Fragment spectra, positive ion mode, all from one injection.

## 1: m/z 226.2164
57.0707 293 C4H9+ (loss of C10H19NO)
69.0706 898 C5H9+ (loss of C9H19NO)
83.0861 471 C6H11+ (loss of C8H17NO)
90.9770 248
95.0860 321 C7H11+ (loss of C7H17NO)
97.1016 496 C7H13+ (loss of C7H15NO)
100.0761 245 C5H10NO+ (loss of C9H18)
109.1015 279 C8H13+ (loss of C6H15NO)
111.1171 257 C8H15+ (loss of C6H13NO)
121.1014 285 C9H13+ (loss of C5H15NO)
135.1169 348
191.1795 666 C14H23+ (loss of H2O + NH3)
209.1900 368 C14H25O+ (loss of NH3)
226.2165 999 precursor
ID: The ion is C14H28NO+. Likely class: Fatty Acyls. Eluted at 376 s.

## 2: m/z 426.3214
145.1015 34 C11H13+
147.1172 39 C11H15+
159.1170 68 C12H15+
173.1329 31 C13H17+
185.1327 43 C14H17+
199.1483 48 C15H19+
213.1638 67 C16H21+
245.1531 56
319.2415 40
337.2525 59 C24H33O+ (loss of H11NO4)
355.2632 999 C24H35O2+ (loss of H9NO3)
356.2655 122
373.2731 257 C24H37O3+ (loss of 2 H2O + NH3)
ID: C24H40O5, seen as [M+NH4]+. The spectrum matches cholic acid, CC(CCC(=O)O)C1CCC2C3C(O)CC4CC(O)CCC4(C)C3CC(O)C12C (MSI level 2). Eluted at 297 s.

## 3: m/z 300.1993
67.0551 172 C5H7+
79.0549 180 C6H7+
81.0706 216 C6H9+
93.0704 436 C7H9+
95.0858 167 C7H11+
107.0857 291 C8H11+ (loss of C8H19NO2S)
121.0649 115 C8H9O+ (loss of C8H21NOS)
121.1014 289 C9H13+ (loss of C7H17NO2S)
123.1170 134 C9H15+ (loss of C7H15NO2S)
139.0753 137 C8H11O2+ (loss of C8H19NS)
163.1481 999 C12H19+ (loss of C4H11NO2S)
187.1483 136 C14H19+ (loss of C2H11NO2S)
205.1586 118 C14H21O+ (loss of C2H9NOS)
283.1729 329 C16H27O2S+ (loss of NH3)
ID: The ion is C16H30NO2S+. Eluted at 292 s.

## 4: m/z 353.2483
81.0704 250 C6H9+
105.0703 135 C8H9+
147.1168 109 C11H15+
157.1011 105 C12H13+ (loss of C12H20O2)
159.1171 262 C12H15+ (loss of C12H18O2)
161.1325 121 C12H17+ (loss of C12H16O2)
173.1332 104 C13H17+ (loss of C11H16O2)
185.1331 112 C14H17+ (loss of C10H16O2)
199.1479 148 C15H19+ (loss of C9H14O2)
253.1961 315 C19H25+ (loss of C5H8O2)
254.2030 385 C19H26+•
307.2422 230 C23H31+ (loss of CH2O2)
335.2369 200 C24H31O+ (loss of H2O)
353.2480 999 precursor
ID: The ion is C24H33O2+. Likely class: Steroids and steroid derivatives. Eluted at 270 s.

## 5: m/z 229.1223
81.0704 101 C6H9+ (loss of C9H8O2)
91.0547 121 C7H7+ (loss of C8H10O2)
95.0860 151 C7H11+ (loss of C8H6O2)
97.1019 96 C7H13+ (loss of C8H4O2)
105.0703 131 C8H9+ (loss of C7H8O2)
107.0857 150 C8H11+ (loss of C7H6O2)
129.0701 114 C10H9+ (loss of C5H8O2)
135.0441 974 C8H7O2+ (loss of C7H10)
143.0858 314 C11H11+ (loss of C4H6O2)
149.0597 520 C9H9O2+ (loss of C6H8)
157.1008 97 C12H13+ (loss of C3H4O2)
173.0596 152 C11H9O2+ (loss of C4H8)
187.0756 167 C12H11O2+ (loss of C3H6)
229.1222 999 precursor
ID: The ion is C15H17O2+. Eluted at 280 s.

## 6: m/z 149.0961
67.0549 173 C5H7+ (loss of C5H6O)
67.9355 219
79.0549 386 C6H7+ (loss of C4H6O)
81.0705 254 C6H9+ (loss of C4H4O)
91.0550 98 C7H7+ (loss of C3H6O)
93.0704 724 C7H9+ (loss of C3H4O)
105.0703 160 C8H9+ (loss of C2H4O)
107.0860 372 C8H11+ (loss of C2H2O)
121.0284 246
121.1014 401 C9H13+ (loss of CO)
126.9722 165
131.0856 227 C10H11+ (loss of H2O)
140.9513 141
149.0962 999 precursor
ID: The ion is C10H13O+. Eluted at 418 s.

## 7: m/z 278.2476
67.0549 554 C5H7+
80.9485 231
81.0705 956 C6H9+ (loss of C12H23NO)
95.0860 999 C7H11+ (loss of C11H21NO)
107.0859 245 C8H11+ (loss of C10H21NO)
109.1015 689 C8H13+ (loss of C10H19NO)
121.1012 397 C9H13+ (loss of C9H19NO)
123.1168 501 C9H15+ (loss of C9H17NO)
135.1169 219 C10H15+ (loss of C8H17NO)
149.1326 325 C11H17+ (loss of C7H15NO)
163.1481 260 C12H19+ (loss of C6H13NO)
243.2107 385 C18H27+ (loss of H2O + NH3)
261.2211 796 C18H29O+ (loss of NH3)
278.2476 681 precursor
ID: The ion is C18H32NO+. Eluted at 412 s.

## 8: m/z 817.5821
159.1172 41 C12H15+
199.1486 33
213.1646 45 C16H21+
227.1413 37
227.1797 34
245.1537 45 C16H21O2+
319.2412 40
337.2521 55 C24H33O+
355.2633 999 C24H35O2+
356.2669 114
373.2737 365 C24H37O3+
374.2779 44
ID: The ion is C48H81O10+. Eluted at 298 s.
Structure candidates for C24H40O5 [2M+H]+, most likely first: cholic acid, CC(CCC(=O)O)C1CCC2C3C(O)CC4CC(O)CCC4(C)C3CC(O)C12C (30%) | other (70%)

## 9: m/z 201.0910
131.0855 35
145.1012 227 C11H13+ (loss of C2O2)
173.0962 999 C12H13O+ (loss of CO)
174.0995 56
201.0910 113 precursor
ID: The ion is C13H13O2+. Eluted at 351 s.

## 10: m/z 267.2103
67.0549 73 C5H7+
129.0699 108 C10H9+ (loss of C10H18)
131.0857 79 C10H11+ (loss of C10H16)
141.0698 221 C11H9+ (loss of C9H18)
155.0854 163 C12H11+ (loss of C8H16)
169.1012 108 C13H13+ (loss of C7H14)
183.1169 370 C14H15+ (loss of C6H12)
185.1322 61 C14H17+ (loss of C6H10)
197.1325 251 C15H17+ (loss of C5H10)
199.1485 62 C15H19+ (loss of C5H8)
211.1486 141 C16H19+ (loss of C4H8)
213.1638 50 C16H21+ (loss of C4H6)
225.1641 79 C17H21+ (loss of C3H6)
267.2107 999 precursor
ID: The ion is C20H27+. Eluted at 394 s.
Structure candidates for C20H28O [M+H-H2O]+, most likely first: Dehydroabietal, CC(C)c1ccc2c(c1)CCC1C(C)(C=O)CCCC21C (22%) | other (78%)

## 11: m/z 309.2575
81.0704 44 C6H9+
95.0858 48 C7H11+
107.0859 46 C8H11+
109.1010 38 C8H13+
147.1165 48 C11H15+ (loss of C12H18)
159.1171 41 C12H15+ (loss of C11H18)
185.1322 57 C14H17+ (loss of C9H16)
199.1479 82 C15H19+ (loss of C8H14)
213.1641 51 C16H21+ (loss of C7H12)
227.1787 49
239.1785 46
253.1955 55 C19H25+ (loss of C4H8)
281.2261 110 C21H29+ (loss of C2H4)
309.2576 999 precursor
ID: The ion is C23H33+. Eluted at 307 s.

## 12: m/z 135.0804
79.0548 59 C6H7+ (loss of C3H4O)
91.0547 117 C7H7+ (loss of C2H4O)
105.0703 107 C8H9+ (loss of CH2O)
107.0859 999 C8H11+ (loss of CO)
108.0893 75
109.0650 79 C7H9O+ (loss of C2H2)
135.0806 278 precursor
ID: The ion is C9H11O+. Eluted at 334 s.

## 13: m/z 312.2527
67.0550 582 C5H7+
81.0705 699 C6H9+
83.0861 108 C6H11+
95.0861 98 C7H11+
109.1015 928 C8H13+
119.0857 99 C9H11+ (loss of C9H23NO3)
123.1171 279 C9H15+ (loss of C9H19NO3)
137.0963 75 C9H13O+ (loss of C9H21NO2)
140.1433 85 C9H18N+ (loss of C9H16O3)
155.1066 285 C9H15O2+ (loss of C9H19NO)
172.1332 341 C9H18NO2+ (loss of C9H16O)
173.1173 999 C9H17O3+ (loss of C9H17N)
294.2423 311 C18H32NO2+ (loss of H2O)
312.2522 229 precursor
ID: The ion is C18H34NO3+. Eluted at 421 s.

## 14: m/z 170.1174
67.0549 138 C5H7+ (loss of C4H9NO2)
79.0548 391 C6H7+ (loss of C3H9NO2)
81.0704 132 C6H9+ (loss of C3H7NO2)
93.0704 817 C7H9+ (loss of C2H7NO2)
97.1016 110 C7H13+ (loss of C2H3NO2)
107.0859 666 C8H11+ (loss of CH5NO2)
109.0651 116 C7H9O+ (loss of C2H7NO)
111.0808 177 C7H11O+ (loss of C2H5NO)
117.0701 110 C9H9+ (loss of 2 H2O + NH3)
125.0963 402 C8H13O+ (loss of CH3NO)
135.0805 999 C9H11O+ (loss of H2O + NH3)
152.1070 583 C9H14NO+ (loss of H2O)
153.0910 289 C9H13O2+ (loss of NH3)
170.1175 436 precursor
ID: The ion is C9H16NO2+. Eluted at 421 s.

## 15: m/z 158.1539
55.9352 26
57.0707 105 C4H9+ (loss of C5H11NO)
76.9336 21
88.0763 12
102.0917 388 C5H12NO+ (loss of C4H8)
103.0951 14
117.9599 56
125.0030 18
128.9510 23
135.9700 31
146.9614 14
158.1540 999 precursor
ID: C9H20NO+; most likely C9H19NO as [M+H]+. No structure assigned. Eluted at 277 s.

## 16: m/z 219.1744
79.0547 64 C6H7+ (loss of C9H16O)
81.0706 93 C6H9+ (loss of C9H14O)
84.9605 74
93.0706 120 C7H9+ (loss of C8H14O)
107.0860 119 C8H11+ (loss of C7H12O)
111.0809 74 C7H11O+ (loss of C8H12)
119.0861 122 C9H11+ (loss of C6H12O)
121.1014 232 C9H13+ (loss of C6H10O)
135.1176 147 C10H15+ (loss of C5H8O)
145.1012 174 C11H13+ (loss of C4H10O)
163.0754 75
201.1637 408 C15H21+ (loss of H2O)
207.8938 62
219.1745 999 precursor
ID: The ion is C15H23O+. Eluted at 311 s.
Structure candidates for C15H22O [M+H]+, most likely first: Turmerone, CC(C)=CC(=O)CC(C)C1=CCC(C)=CC1 (46%) | other (54%)

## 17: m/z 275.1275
69.0706 21 C5H9+
105.0705 28 C8H9+ (loss of C8H10O4)
133.0650 128 C9H9O+ (loss of C7H10O3)
149.0598 48 C9H9O2+ (loss of C7H10O2)
151.0756 112 C9H11O2+ (loss of C7H8O2)
161.0598 58 C10H9O2+ (loss of C6H10O2)
162.0675 68 C10H10O2+•
179.0709 85 C10H11O3+ (loss of C6H8O)
201.1276 23 C14H17O+ (loss of C2H2O3)
222.8110 22
257.1170 37 C16H17O3+ (loss of H2O)
275.1278 999 precursor
ID: The ion is C16H19O4+. Eluted at 266 s.

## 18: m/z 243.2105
81.0705 84 C6H9+ (loss of C12H18)
95.0859 207 C7H11+ (loss of C11H16)
107.0860 104 C8H11+ (loss of C10H16)
109.1017 82 C8H13+ (loss of C10H14)
121.1017 77 C9H13+ (loss of C9H14)
133.1015 72 C10H13+ (loss of C8H14)
135.1164 95 C10H15+ (loss of C8H12)
147.1170 136 C11H15+ (loss of C7H12)
149.1328 82 C11H17+ (loss of C7H10)
161.1329 90 C12H17+ (loss of C6H10)
173.1329 84 C13H17+ (loss of C5H10)
187.1490 87 C14H19+ (loss of C4H8)
215.1438 55
243.2111 999 precursor
ID: The ion is C18H27+. Eluted at 309 s.

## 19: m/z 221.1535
81.0705 186 C6H9+ (loss of C8H12O2)
93.0704 187 C7H9+ (loss of C7H12O2)
95.0863 106 C7H11+ (loss of C7H10O2)
105.0703 183 C8H9+ (loss of C6H12O2)
107.0860 459 C8H11+ (loss of C6H10O2)
119.0859 163 C9H11+ (loss of C5H10O2)
127.0758 98 C7H11O2+ (loss of C7H10)
133.1011 106 C10H13+ (loss of C4H8O2)
159.1172 169 C12H15+ (loss of C2H6O2)
161.1326 999 C12H17+ (loss of C2H4O2)
175.1481 130 C13H19+ (loss of CH2O2)
185.1325 233 C14H17+ (loss of 2 H2O)
203.1431 349 C14H19O+ (loss of H2O)
221.1536 567 precursor
ID: C14H21O2+; most likely C14H20O2 as [M+H]+. No structure assigned. Eluted at 308 s.

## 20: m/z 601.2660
60.0402 50
204.9342 43
243.1134 68 C14H15N2O2+
254.1545 48 C17H20NO+
271.1448 61 C16H19N2O2+
285.1242 128 C16H17N2O3+
299.1389 999 C17H19N2O3+
300.1426 136
301.1562 62 C17H21N2O3+
303.1346 136 C16H19N2O4+
472.2549 52
ID: C33H37N4O7+; most likely C33H36N4O7 as [M+H]+. No structure assigned. Eluted at 293 s.

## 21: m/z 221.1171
57.0707 429 C4H9+ (loss of C9H8O3)
84.9602 146
90.9771 129
102.9704 46
147.0441 999 C9H7O2+ (loss of C4H10O)
165.0547 436 C9H9O3+ (loss of C4H8)
203.1065 149 C13H15O2+ (loss of H2O)
221.1175 53 precursor
ID: C13H17O3+; most likely C13H16O3 as [M+H]+. No structure assigned. Eluted at 358 s.
Structure candidates for C13H16O3 [M+H]+, most likely first: 3-(3-tert-butyl-4-hydroxyphenyl)prop-2-enoic acid, CC(C)(C)c1cc(C=CC(=O)O)ccc1O (47%) | 3-(4-butoxyphenyl)prop-2-enoic acid, CCCCOc1ccc(C=CC(=O)O)cc1 (6%) | 3-(5-tert-butyl-2-hydroxyphenyl)prop-2-enoic acid, CC(C)(C)c1ccc(O)c(C=CC(=O)O)c1 (5%) | 3-[4-(2-methylpropoxy)phenyl]prop-2-enoic acid, CC(C)COc1ccc(C=CC(=O)O)cc1 (4%) | other (38%)

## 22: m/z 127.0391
53.0394 413 C4H5+ (loss of C2H2O3)
56.9656 89
57.9356 70
67.9356 42
71.0498 60 C4H7O+ (loss of C2O2)
81.0341 530 C5H5O+ (loss of CH2O2)
84.9603 626
99.0445 999 C5H7O2+ (loss of CO)
100.0479 46
102.9707 157
116.9723 102
118.9677 44
120.9810 76
127.0389 61 precursor
ID: The ion is C6H7O3+. Eluted at 264 s.

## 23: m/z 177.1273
67.0549 130 C5H7+ (loss of C7H10O)
79.0549 115 C6H7+ (loss of C6H10O)
81.0706 244 C6H9+ (loss of C6H8O)
91.0548 163 C7H7+ (loss of C5H10O)
93.0704 485 C7H9+ (loss of C5H8O)
107.0857 123 C8H11+ (loss of C4H6O)
117.0702 122 C9H9+ (loss of C3H8O)
119.0495 166 C8H7O+ (loss of C4H10)
131.0856 116 C10H11+ (loss of C2H6O)
131.9740 104
133.1015 267 C10H13+ (loss of C2H4O)
149.1326 212 C11H17+ (loss of CO)
159.1169 398 C12H15+ (loss of H2O)
177.1275 999 precursor
ID: The ion is C12H17O+. Eluted at 415 s.

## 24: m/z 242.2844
57.0707 164 C4H9+ (loss of C12H27N)
71.0863 231 C5H11+ (loss of C11H25N)
130.1592 84 C8H20N+ (loss of C8H16)
173.9190 31
242.2843 999 precursor
ID: The ion is C16H36N+. Eluted at 321 s.

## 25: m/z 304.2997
58.0660 163 C3H8N+
81.9946 36
90.9773 38
91.0547 567 C7H7+
92.0580 32
114.9517 33
212.2370 212 C14H30N+ (loss of C7H8)
304.2999 999 precursor
ID: Benzododecinium, CCCCCCCCCCCC[N+](C)(C)Cc1ccccc1 or a close isomer (C21H38N, [M]+). Eluted at 372 s.
Structure candidates for C21H38N [M]+, most likely first: Benzododecinium, CCCCCCCCCCCC[N+](C)(C)Cc1ccccc1 (96%) | other (4%)

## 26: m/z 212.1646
67.0549 182 C5H7+ (loss of C7H15NO2)
69.0706 312 C5H9+ (loss of C7H13NO2)
81.0705 277 C6H9+ (loss of C6H13NO2)
83.0861 399 C6H11+ (loss of C6H11NO2)
93.0703 286 C7H9+ (loss of C5H13NO2)
95.0860 185 C7H11+ (loss of C5H11NO2)
100.0759 165
107.0860 211 C8H11+ (loss of C4H11NO2)
111.0808 163 C7H11O+ (loss of C5H11NO)
121.1015 160 C9H13+ (loss of C3H9NO2)
149.1327 637 C11H17+ (loss of CH5NO2)
166.1592 928 C11H20N+ (loss of CH2O2)
167.1431 215 C11H19O+ (loss of CH3NO)
212.1646 999 precursor
ID: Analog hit: Dodecanedioic acid | O=C(O)CCCCCCCCCCC(=O)O | [M+H-H2O]+ | delta -0.9840 | +HN -O. 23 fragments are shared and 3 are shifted. That gives C12H22NO2+. The formula is firmer than the structure. Eluted at 286 s.

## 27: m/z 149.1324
67.9356 138
69.0706 145 C5H9+ (loss of C6H8)
79.0549 134 C6H7+ (loss of C5H10)
81.0704 359 C6H9+ (loss of C5H8)
90.9038 103
93.0705 692 C7H9+ (loss of C4H8)
107.0861 427 C8H11+ (loss of C3H6)
121.0286 197
121.1014 229 C9H13+ (loss of C2H4)
122.0194 169
126.9724 117
140.9514 161
144.9823 110
149.1327 999 precursor
ID: The ion is C11H17+. Eluted at 308 s.

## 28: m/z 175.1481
79.0549 55 C6H7+ (loss of C7H12)
81.0704 224 C6H9+ (loss of C7H10)
91.0548 95 C7H7+ (loss of C6H12)
92.9006 92
93.0704 244 C7H9+ (loss of C6H10)
95.0861 140 C7H11+ (loss of C6H8)
105.0703 175 C8H9+ (loss of C5H10)
107.0859 170 C8H11+ (loss of C5H8)
119.0859 385 C9H11+ (loss of C4H8)
133.1014 253 C10H13+ (loss of C3H6)
147.1170 160 C11H15+ (loss of C2H4)
151.9377 317
169.9492 51
175.1483 999 precursor
ID: The ion is C13H19+. Eluted at 309 s.

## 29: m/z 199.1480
74.0972 102
128.9509 52
133.8872 50
143.0857 121 C11H11+ (loss of C4H8)
157.1012 224 C12H13+ (loss of C3H6)
171.1175 84 C13H15+ (loss of C2H4)
199.1482 999 precursor
ID: The ion is C15H19+. Eluted at 297 s.

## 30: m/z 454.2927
57.0343 72 C3H5O+
57.0707 187 C4H9+
71.0861 116 C5H11+
81.0701 52 C6H9+
83.0860 89 C6H11+
85.1016 89 C6H13+
95.0860 134 C7H11+
97.1021 61 C7H13+
198.0935 51
311.2368 51
313.2733 999 C19H37O3+ (loss of C2H8NO4P)
314.2760 113
ID: Lipid: LPE 16:0 (C21H44NO7P, [M+H]+). Eluted at 365 s.

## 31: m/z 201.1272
52.9922 58
65.9048 60
105.0693 68 C8H9+ (loss of C6H8O)
117.0700 146 C9H9+ (loss of C5H8O)
121.0869 72
122.0531 67
131.0858 617 C10H11+ (loss of C4H6O)
131.9743 140
145.1013 380 C11H13+ (loss of C3H4O)
149.9845 99
157.1013 860 C12H13+ (loss of C2H4O)
183.1167 135 C14H15+ (loss of H2O)
192.8011 68
201.1275 999 precursor
ID: The ion is C14H17O+. Eluted at 396 s.
Structure candidates for C14H18O2 [M+H-H2O]+, most likely first: 5-(2,3-dihydro-1H-inden-5-yl)pentanoic acid, O=C(O)CCCCc1ccc2c(c1)CCC2 (23%) | 4-(5,6,7,8-tetrahydronaphthalen-2-yl)butanoic acid, O=C(O)CCCc1ccc2c(c1)CCCC2 (7%) | 4-(1,2,3,4-tetrahydronaphthalen-1-yl)butanoic acid, O=C(O)CCCC1CCCc2ccccc21 (3%) | other (67%)

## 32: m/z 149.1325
67.0550 264 C5H7+ (loss of C6H10)
67.9356 124
69.0705 113 C5H9+ (loss of C6H8)
79.0549 162 C6H7+ (loss of C5H10)
81.0705 461 C6H9+ (loss of C5H8)
93.0704 460 C7H9+ (loss of C4H8)
95.0859 73 C7H11+ (loss of C4H6)
107.0859 414 C8H11+ (loss of C3H6)
121.0286 128
121.1015 217 C9H13+ (loss of C2H4)
126.9721 91
140.9514 101
144.9823 82
149.1325 999 precursor
ID: The ion is C11H17+. Eluted at 413 s.

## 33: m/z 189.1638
81.0705 96 C6H9+ (loss of C8H12)
93.0703 112 C7H9+ (loss of C7H12)
95.0862 252 C7H11+ (loss of C7H10)
105.0700 78 C8H9+ (loss of C6H12)
107.0858 250 C8H11+ (loss of C6H10)
109.1014 44 C8H13+ (loss of C6H8)
119.0860 111 C9H11+ (loss of C5H10)
133.1010 276 C10H13+ (loss of C4H8)
147.1168 86 C11H15+ (loss of C3H6)
148.0879 56
149.0236 66
161.1329 59 C12H17+ (loss of C2H4)
164.9113 48
189.1640 999 precursor
ID: The ion is C14H21+. Eluted at 309 s.

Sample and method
Species: Rattus norvegicus
MS platform: Q Exactive
Study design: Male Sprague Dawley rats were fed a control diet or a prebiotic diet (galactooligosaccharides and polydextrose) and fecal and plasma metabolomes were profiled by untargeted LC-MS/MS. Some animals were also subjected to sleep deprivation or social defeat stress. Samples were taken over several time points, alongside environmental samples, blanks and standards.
Extract: methanol-water methanol-water (4:1)
Sleep: sleep deprivation
Material: blood plasma
Latitude and longitude as deposited: 42.06 N, 87.67 W
Time: time point 4
Method: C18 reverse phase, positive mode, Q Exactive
Strain: Sprague Dawley
Treatment: control diet
Study: ONR Primary - Stool and Plasma
Accession: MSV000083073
